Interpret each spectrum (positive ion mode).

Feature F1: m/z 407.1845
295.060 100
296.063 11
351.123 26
Ion C25H27O5+, likely [M+H]+ of C25H26O5; structure open. Likely class: Isoflavonoids. RT 13.4 min.
Peak formulas, by exact mass: 295.060 C17H11O5+; 351.123 C21H19O5+ loss of C4H8

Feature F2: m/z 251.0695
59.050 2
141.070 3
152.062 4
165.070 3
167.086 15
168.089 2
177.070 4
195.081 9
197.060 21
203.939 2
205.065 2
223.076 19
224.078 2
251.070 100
Ion formula C16H11O3+; adduct and structure open. RT 13.4 min.
Peak formulas, by exact mass: 152.062 C12H8+•; 165.070 C13H9+ loss of C3H2O3; 167.086 C13H11+ loss of C3O3; 177.070 C14H9+ loss of C2H2O3; 195.081 C14H11O+ loss of C2O2; 197.060 C13H9O2+ loss of C3H2O; 205.065 C15H9O+ loss of CH2O2; 223.076 C15H11O2+ loss of CO; 251.070 C16H11O3+ precursor

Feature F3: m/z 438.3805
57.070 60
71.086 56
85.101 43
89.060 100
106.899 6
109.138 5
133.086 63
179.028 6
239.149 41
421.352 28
Ion C23H52NO6+, likely [M+NH4]+ of C23H48O6; structure open. Likely class: Organooxygen compounds. RT 13.4 min.
Chance of each structure for C23H48O6 [M+NH4]+: 2-[2-[2-[2-(2-tridecoxyethoxy)ethoxy]ethoxy]ethoxy]ethanol, CCCCCCCCCCCCCOCCOCCOCCOCCOCCO 0.30; something else 0.70
Peak formulas, by exact mass: 57.070 C4H9+; 71.086 C5H11+; 85.101 C6H13+; 239.149 C10H23O6+; 421.352 C23H49O6+ loss of NH3

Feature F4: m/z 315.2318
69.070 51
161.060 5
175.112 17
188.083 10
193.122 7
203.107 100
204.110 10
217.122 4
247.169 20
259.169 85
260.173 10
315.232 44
Ion formula C21H31O2+; adduct and structure open. RT 13.4 min.
Peak formulas, by exact mass: 69.070 C5H9+; 161.060 C10H9O2+; 175.112 C12H15O+; 193.122 C12H17O2+; 203.107 C13H15O2+; 217.122 C14H17O2+ loss of C7H14; 247.169 C16H23O2+ loss of C5H8; 259.169 C17H23O2+ loss of C4H8; 315.232 C21H31O2+ precursor

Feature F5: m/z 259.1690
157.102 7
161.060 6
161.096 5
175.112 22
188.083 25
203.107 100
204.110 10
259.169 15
Ion formula C17H23O2+; adduct and structure open. RT 13.4 min.
Peak formulas, by exact mass: 157.102 C12H13+; 161.060 C10H9O2+ loss of C7H14; 161.096 C11H13O+ loss of C6H10O; 175.112 C12H15O+ loss of C5H8O; 188.083 C12H12O2+•; 203.107 C13H15O2+ loss of C4H8; 259.169 C17H23O2+ precursor

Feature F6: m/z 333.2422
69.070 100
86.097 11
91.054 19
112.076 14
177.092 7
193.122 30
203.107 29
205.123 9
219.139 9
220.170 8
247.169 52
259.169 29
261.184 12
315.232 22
Precursor ion composition C21H33O3+; no structure assigned. RT 13.5 min.
Peak formulas, by exact mass: 69.070 C5H9+; 91.054 C7H7+; 177.092 C11H13O2+; 193.122 C12H17O2+; 203.107 C13H15O2+; 205.123 C13H17O2+; 247.169 C16H23O2+ loss of C5H10O; 259.169 C17H23O2+ loss of C4H10O; 261.184 C17H25O2+ loss of C4H8O; 315.232 C21H31O2+ loss of H2O

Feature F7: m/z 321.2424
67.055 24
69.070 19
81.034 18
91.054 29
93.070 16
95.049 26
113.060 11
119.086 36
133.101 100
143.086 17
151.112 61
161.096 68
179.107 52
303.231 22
Ion formula C20H33O3+; adduct and structure open. RT 13.6 min.
Peak formulas, by exact mass: 67.055 C5H7+; 69.070 C5H9+; 81.034 C5H5O+; 91.054 C7H7+; 93.070 C7H9+; 95.049 C6H7O+; 113.060 C6H9O2+; 119.086 C9H11+; 133.101 C10H13+; 143.086 C11H11+; 151.112 C10H15O+; 161.096 C11H13O+; 179.107 C11H15O2+

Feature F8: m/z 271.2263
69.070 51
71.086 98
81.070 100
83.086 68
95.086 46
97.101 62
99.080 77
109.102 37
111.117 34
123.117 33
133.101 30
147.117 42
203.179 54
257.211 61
Ion formula C16H31O3+; adduct and structure open. RT 13.6 min.
Chance of each structure for C16H30O3 [M+H]+: 9-Oxohexadecanoic acid, CCCCCCCC(=O)CCCCCCCC(=O)O 0.23; 10-keto palmitic acid, CCCCCCC(=O)CCCCCCCCC(=O)O 0.05; something else 0.72
Peak formulas, by exact mass: 69.070 C5H9+; 71.086 C5H11+; 81.070 C6H9+; 83.086 C6H11+; 95.086 C7H11+; 97.101 C7H13+; 99.080 C6H11O+; 109.102 C8H13+; 111.117 C8H15+; 123.117 C9H15+; 133.101 C10H13+; 147.117 C11H15+; 203.179 C15H23+ loss of CH8O3; 257.211 C15H29O3+ loss of CH2

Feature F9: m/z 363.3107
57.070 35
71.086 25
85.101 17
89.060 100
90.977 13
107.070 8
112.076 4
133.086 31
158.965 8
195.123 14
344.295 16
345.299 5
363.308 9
C20H42O5, [M+H]+: 3,6,9,12-Tetraoxatetracosan-1-ol or an isomer (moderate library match). CCCCCCCCCCCCOCCOCCOCCOCCO Branching and double-bond position are not determined by this spectrum. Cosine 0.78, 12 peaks. RT 13.6 min.
Peak formulas, by exact mass: 57.070 C4H9+; 71.086 C5H11+; 85.101 C6H13+; 107.070 C4H11O3+; 195.123 C8H19O5+; 363.308 C20H43O5+ precursor

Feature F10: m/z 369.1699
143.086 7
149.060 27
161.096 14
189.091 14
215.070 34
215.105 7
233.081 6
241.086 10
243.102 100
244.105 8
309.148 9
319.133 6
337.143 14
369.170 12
Ion formula probably C22H25O5+. RT 13.6 min.
Peak formulas, by exact mass: 143.086 C11H11+; 149.060 C9H9O2+; 161.096 C11H13O+; 189.091 C12H13O2+; 215.070 C13H11O3+; 233.081 C13H13O4+; 241.086 C15H13O3+; 243.102 C15H15O3+; 309.148 C20H21O3+ loss of C2H4O2; 319.133 C21H19O3+ loss of CH6O2; 337.143 C21H21O4+ loss of CH4O; 369.170 C22H25O5+ precursor

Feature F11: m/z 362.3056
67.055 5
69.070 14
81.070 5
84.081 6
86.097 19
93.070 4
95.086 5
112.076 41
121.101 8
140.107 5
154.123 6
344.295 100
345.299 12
Ion formula C23H40NO2+; adduct and structure open. RT 13.6 min.
Peak formulas, by exact mass: 67.055 C5H7+; 69.070 C5H9+; 81.070 C6H9+; 84.081 C5H10N+; 86.097 C5H12N+; 93.070 C7H9+; 95.086 C7H11+; 112.076 C6H10NO+; 121.101 C9H13+; 140.107 C8H14NO+; 154.123 C9H16NO+; 344.295 C23H38NO+ loss of H2O

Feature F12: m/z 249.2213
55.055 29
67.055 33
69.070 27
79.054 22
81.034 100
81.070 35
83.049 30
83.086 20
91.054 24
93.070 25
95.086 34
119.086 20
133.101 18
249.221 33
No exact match. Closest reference: FA 18:1 ([M+H-H2O]+ 265.2526), shifted by -16.0313 (-CH4). (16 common, 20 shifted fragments) Ion formula C17H29O+. Treat the relationship as a lead only. RT 13.7 min.
Peak formulas, by exact mass: 55.055 C4H7+; 67.055 C5H7+; 69.070 C5H9+; 79.054 C6H7+; 81.034 C5H5O+; 81.070 C6H9+; 83.049 C5H7O+; 83.086 C6H11+; 91.054 C7H7+; 93.070 C7H9+; 95.086 C7H11+; 119.086 C9H11+; 133.101 C10H13+; 249.221 C17H29O+ precursor

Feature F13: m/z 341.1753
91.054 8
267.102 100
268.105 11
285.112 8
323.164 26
[M+H]+, C21H24O4, c1cccc(CCc2cc(OC)c(CC=C(C)C)c(O)c2C(=O)O)c1, 2-hydroxy-4-methoxy-3-(3-methylbut-2-enyl)-6-(2-phenylethyl)benzoic acid [level 2] Stereochemistry is not determined. Belongs to Phenylpropanoids and polyketides / Stilbenes. RT 13.7 min.
Peak formulas, by exact mass: 91.054 C7H7+ benzyl/tropylium; 267.102 C17H15O3+ loss of C4H10O; 285.112 C17H17O4+ loss of C4H8; 323.164 C21H23O3+ loss of H2O

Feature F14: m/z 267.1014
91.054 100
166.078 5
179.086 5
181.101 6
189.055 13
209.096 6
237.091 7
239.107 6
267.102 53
Ion formula C17H15O3+; adduct and structure open. RT 13.7 min.
Peak formulas, by exact mass: 91.054 C7H7+; 179.086 C14H11+ loss of C3H4O3; 181.101 C14H13+ loss of C3H2O3; 189.055 C11H9O3+ loss of C6H6; 209.096 C15H13O+ loss of C2H2O2; 237.091 C16H13O2+ loss of CH2O; 239.107 C16H15O2+ loss of CO; 267.102 C17H15O3+ precursor

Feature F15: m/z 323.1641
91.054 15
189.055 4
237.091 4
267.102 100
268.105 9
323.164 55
Ion formula C21H23O3+; adduct and structure open. RT 13.7 min.
Peak formulas, by exact mass: 91.054 C7H7+; 189.055 C11H9O3+; 237.091 C16H13O2+ loss of C5H10O; 267.102 C17H15O3+ loss of C4H8; 323.164 C21H23O3+ precursor

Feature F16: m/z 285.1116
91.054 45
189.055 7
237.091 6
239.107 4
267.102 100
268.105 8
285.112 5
Ion C17H17O4+, likely [M+H]+ of C17H16O4; structure open. RT 13.7 min.
Peak formulas, by exact mass: 91.054 C7H7+; 189.055 C11H9O3+ loss of C6H8O; 237.091 C16H13O2+ loss of CH4O2; 239.107 C16H15O2+ loss of CH2O2; 267.102 C17H15O3+ loss of H2O; 285.112 C17H17O4+ precursor

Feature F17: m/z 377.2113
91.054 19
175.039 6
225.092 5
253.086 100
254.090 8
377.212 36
Ion formula C25H29O3+; adduct and structure open. RT 13.7 min.
Peak formulas, by exact mass: 91.054 C7H7+; 175.039 C10H7O3+; 225.092 C15H13O2+; 253.086 C16H13O3+; 377.212 C25H29O3+ precursor

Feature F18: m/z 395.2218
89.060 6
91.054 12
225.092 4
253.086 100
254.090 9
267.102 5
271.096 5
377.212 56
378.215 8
Ion formula C25H31O4+; adduct and structure open. Likely class: Stilbenes. RT 13.7 min.
Peak formulas, by exact mass: 91.054 C7H7+; 225.092 C15H13O2+; 253.086 C16H13O3+; 267.102 C17H15O3+; 271.096 C16H15O4+; 377.212 C25H29O3+ loss of H2O

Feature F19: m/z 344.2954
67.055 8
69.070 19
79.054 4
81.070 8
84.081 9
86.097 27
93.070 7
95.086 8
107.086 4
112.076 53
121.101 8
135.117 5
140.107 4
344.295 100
Ion formula C23H38NO+; adduct and structure open. Likely class: Piperidines. RT 13.8 min.
Peak formulas, by exact mass: 67.055 C5H7+; 69.070 C5H9+; 79.054 C6H7+; 81.070 C6H9+; 84.081 C5H10N+; 86.097 C5H12N+; 93.070 C7H9+; 95.086 C7H11+; 107.086 C8H11+; 112.076 C6H10NO+; 121.101 C9H13+; 135.117 C10H15+; 140.107 C8H14NO+; 344.295 C23H38NO+ precursor

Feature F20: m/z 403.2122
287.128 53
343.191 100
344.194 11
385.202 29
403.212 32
Ion formula C23H31O6+; adduct and structure open. Likely class: Benzopyrans. RT 13.8 min.
Peak formulas, by exact mass: 287.128 C17H19O4+; 343.191 C21H27O4+ loss of C2H4O2; 385.202 C23H29O5+ loss of H2O; 403.212 C23H31O6+ precursor

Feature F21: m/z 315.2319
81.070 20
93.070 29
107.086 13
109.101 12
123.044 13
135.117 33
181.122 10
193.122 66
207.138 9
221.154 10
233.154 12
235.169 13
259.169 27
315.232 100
Ion C21H31O2+, likely [M+H]+ of C21H30O2; structure open. RT 13.9 min.
Chance of each structure for C21H30O2 [M+H]+: delta9-Tetrahydrocannabinol, CCCCCc1cc(O)c2c(c1)OC(C)(C)C1CCC(C)=CC21 0.21; Cannabidiol, C=C(C)C1CCC(C)=CC1c1c(O)cc(CCCCC)cc1O 0.19; Isotetrahydrocannabinol, C=C(C)C1CCC2(C)CC1c1c(O)cc(CCCCC)cc1O2 0.04; C=C(C)C1CCC=C(C)C1c1c(O)cc(CCCCC)cc1O 0.04; CC=CC1CCC(C)=CC1c1c(O)cc(CCCCC)cc1O 0.04; something else 0.48
Peak formulas, by exact mass: 81.070 C6H9+; 93.070 C7H9+; 107.086 C8H11+; 109.101 C8H13+; 123.044 C7H7O2+; 135.117 C10H15+; 181.122 C11H17O2+; 193.122 C12H17O2+; 207.138 C13H19O2+; 221.154 C14H21O2+ loss of C7H10; 233.154 C15H21O2+ loss of C6H10; 235.169 C15H23O2+ loss of C6H8; 259.169 C17H23O2+ loss of C4H8; 315.232 C21H31O2+ precursor

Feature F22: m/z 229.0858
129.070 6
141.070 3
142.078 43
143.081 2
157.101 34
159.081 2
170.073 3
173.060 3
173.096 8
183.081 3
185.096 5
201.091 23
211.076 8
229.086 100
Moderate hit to trioxsalen, Cc1cc2cc3c(C)cc(=O)oc3c(C)c2o1; C14H12O3 as [M+H]+. The formula is firmer than the structure. Compound class: Phenylpropanoids and polyketides / Coumarins and derivatives. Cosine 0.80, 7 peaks. RT 13.9 min.
Peak formulas, by exact mass: 129.070 C10H9+; 142.078 C11H10+•; 157.101 C12H13+ loss of C2O3; 173.096 C12H13O+ loss of C2O2; 185.096 C13H13O+ loss of CO2; 201.091 C13H13O2+ loss of CO; 229.086 C14H13O3+ precursor

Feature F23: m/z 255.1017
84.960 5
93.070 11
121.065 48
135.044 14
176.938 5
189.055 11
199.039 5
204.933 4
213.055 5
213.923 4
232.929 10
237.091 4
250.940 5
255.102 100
Ion formula C16H15O3+; adduct and structure open. RT 13.9 min.
Peak formulas, by exact mass: 93.070 C7H9+; 121.065 C8H9O+; 135.044 C8H7O2+; 189.055 C11H9O3+ loss of C5H6; 199.039 C12H7O3+ loss of C4H8; 213.055 C13H9O3+ loss of C3H6; 237.091 C16H13O2+ loss of H2O; 255.102 C16H15O3+ precursor

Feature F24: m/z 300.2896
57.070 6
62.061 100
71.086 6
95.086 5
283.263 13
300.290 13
C18H37NO2, seen as [M+H]+. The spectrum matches Palmitoylethanolamide, CCCCCCCCCCCCCCCC(=O)NCCO (MSI level 2). The spectrum does not place double bonds or branches. Belongs to Organic acids and derivatives > Carboximidic acids and derivatives. RT 14.0 min.
Peak formulas, by exact mass: 57.070 C4H9+; 62.061 C2H8NO+; 71.086 C5H11+; 95.086 C7H11+; 283.263 C18H35O2+ loss of NH3; 300.290 C18H38NO2+ precursor

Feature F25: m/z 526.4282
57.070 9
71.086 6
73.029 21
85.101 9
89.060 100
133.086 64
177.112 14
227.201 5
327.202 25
Ion C27H60NO8+, likely [M+NH4]+ of C27H56O8; structure open. Likely class: Organooxygen compounds. RT 14.1 min.
Chance of each structure for C27H56O8 [M+NH4]+: CCCCCCCCCCCCCOCCOCCOCCOCCOCCOCCOCCO 0.19; CCCCCCCCCCCC(C)OCCOCCOCCOCCOCCOCCOCCO (in silico) 0.10; something else 0.71
Peak formulas, by exact mass: 57.070 C4H9+; 71.086 C5H11+; 73.029 C3H5O2+; 85.101 C6H13+; 227.201 C14H27O2+; 327.202 C14H31O8+

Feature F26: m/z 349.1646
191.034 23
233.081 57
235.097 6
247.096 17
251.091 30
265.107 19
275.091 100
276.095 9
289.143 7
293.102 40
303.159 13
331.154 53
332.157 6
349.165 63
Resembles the [M+H]+ spectrum of 3-[5-hydroxy-7-methoxy-2,3-dimethyl-6-(3-methylbut-2-enyl)-4-oxo-2,3-dihydrochromen-8-yl]hexanoic acid (CCCC(CC(=O)O)c1c(OC)c(CC=C(C)C)c(O)c2c1OC(C)C(C)C2=O, m/z 405.2272); the precursor differs by -C4H8. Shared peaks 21, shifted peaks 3. Ion C19H25O6+, neutral C19H24O6. Treat the relationship as a lead only. RT 14.2 min.
Peak formulas, by exact mass: 191.034 C10H7O4+; 233.081 C13H13O4+; 235.097 C13H15O4+; 247.096 C14H15O4+; 251.091 C13H15O5+ loss of C6H10O; 265.107 C14H17O5+ loss of C5H8O; 275.091 C15H15O5+ loss of C4H10O; 289.143 C17H21O4+ loss of C2H4O2; 293.102 C15H17O6+ loss of C4H8; 303.159 C18H23O4+ loss of CH2O2; 331.154 C19H23O5+ loss of H2O; 349.165 C19H25O6+ precursor

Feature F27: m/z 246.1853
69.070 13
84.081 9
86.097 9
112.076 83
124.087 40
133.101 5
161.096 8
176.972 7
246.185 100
Ion formula C16H24NO+; adduct and structure open. Likely class: Piperidines. RT 14.2 min.
Peak formulas, by exact mass: 69.070 C5H9+; 84.081 C5H10N+; 86.097 C5H12N+; 112.076 C6H10NO+; 133.101 C10H13+; 161.096 C11H13O+ loss of C5H11N; 246.185 C16H24NO+ precursor

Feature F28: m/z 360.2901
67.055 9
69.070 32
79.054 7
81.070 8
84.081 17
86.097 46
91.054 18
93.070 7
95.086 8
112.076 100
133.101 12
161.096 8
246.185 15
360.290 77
Ion formula C23H38NO2+; adduct and structure open. RT 14.2 min.
Peak formulas, by exact mass: 67.055 C5H7+; 69.070 C5H9+; 79.054 C6H7+; 81.070 C6H9+; 84.081 C5H10N+; 86.097 C5H12N+; 91.054 C7H7+; 93.070 C7H9+; 95.086 C7H11+; 112.076 C6H10NO+; 133.101 C10H13+; 161.096 C11H13O+; 246.185 C16H24NO+; 360.290 C23H38NO2+ precursor

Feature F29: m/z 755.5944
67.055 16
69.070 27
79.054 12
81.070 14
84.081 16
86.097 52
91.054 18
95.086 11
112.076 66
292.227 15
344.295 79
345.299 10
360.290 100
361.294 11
Ion formula C46H79N2O6+; adduct and structure open. RT 14.2 min.
Peak formulas, by exact mass: 67.055 C5H7+; 69.070 C5H9+; 79.054 C6H7+; 81.070 C6H9+; 84.081 C5H10N+; 86.097 C5H12N+; 91.054 C7H7+; 95.086 C7H11+; 112.076 C6H10NO+; 292.227 C18H30NO2+; 344.295 C23H38NO+; 360.290 C23H38NO2+

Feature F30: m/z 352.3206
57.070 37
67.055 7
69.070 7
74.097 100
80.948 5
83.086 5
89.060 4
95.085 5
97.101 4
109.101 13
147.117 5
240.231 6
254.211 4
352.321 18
Ion formula C22H42NO2+; adduct and structure open. RT 14.3 min.
Peak formulas, by exact mass: 57.070 C4H9+; 67.055 C5H7+; 69.070 C5H9+; 74.097 C4H12N+; 83.086 C6H11+; 95.085 C7H11+; 97.101 C7H13+; 109.101 C8H13+; 147.117 C11H15+; 240.231 C15H30NO+; 254.211 C15H28NO2+ loss of C7H14; 352.321 C22H42NO2+ precursor

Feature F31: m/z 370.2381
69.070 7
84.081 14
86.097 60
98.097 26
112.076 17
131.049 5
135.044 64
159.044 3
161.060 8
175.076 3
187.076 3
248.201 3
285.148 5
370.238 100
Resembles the [M+H]+ spectrum of piperettine (O=C(CCCCC=Cc1ccc2c(c1)OCO2)N1CCCCC1, m/z 316.1907); the precursor differs by +C4H6. (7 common, 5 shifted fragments) Likely C23H31NO3, observed as [M+H]+. Treat the relationship as a lead only. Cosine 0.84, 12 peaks. RT 14.3 min.
Peak formulas, by exact mass: 84.081 C5H10N+; 86.097 C5H12N+; 98.097 C6H12N+; 112.076 C6H10NO+; 135.044 C8H7O2+; 187.076 C12H11O2+; 248.201 C16H26NO+; 285.148 C18H21O3+ loss of C5H11N; 370.238 C23H32NO3+ precursor

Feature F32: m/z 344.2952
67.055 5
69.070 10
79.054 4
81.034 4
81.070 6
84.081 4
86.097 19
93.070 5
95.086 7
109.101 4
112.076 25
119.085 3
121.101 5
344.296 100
Ion formula C23H38NO+; adduct and structure open. Likely class: Piperidines. RT 14.3 min.
Peak formulas, by exact mass: 67.055 C5H7+; 69.070 C5H9+; 79.054 C6H7+; 81.034 C5H5O+; 81.070 C6H9+; 84.081 C5H10N+; 86.097 C5H12N+; 93.070 C7H9+; 95.086 C7H11+; 109.101 C8H13+; 112.076 C6H10NO+; 119.085 C9H11+; 121.101 C9H13+; 344.296 C23H38NO+ precursor

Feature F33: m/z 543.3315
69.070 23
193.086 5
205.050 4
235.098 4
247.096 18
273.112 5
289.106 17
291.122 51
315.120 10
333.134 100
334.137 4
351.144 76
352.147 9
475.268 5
Ion C32H47O7+, likely [M+H]+ of C32H46O7; structure open. RT 14.3 min.
Peak formulas, by exact mass: 69.070 C5H9+; 193.086 C11H13O3+; 205.050 C11H9O4+; 235.098 C13H15O4+; 247.096 C14H15O4+; 273.112 C16H17O4+; 291.122 C16H19O5+; 333.134 C18H21O6+; 351.144 C18H23O7+; 475.268 C27H39O7+ loss of C5H8

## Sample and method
Mass spectrometer: Q-Exactive plus
Material: NIH standard mixture
Run type: standard
Dose: concentration level 1
Method: MS1 resolution 17K, TOP4
Title: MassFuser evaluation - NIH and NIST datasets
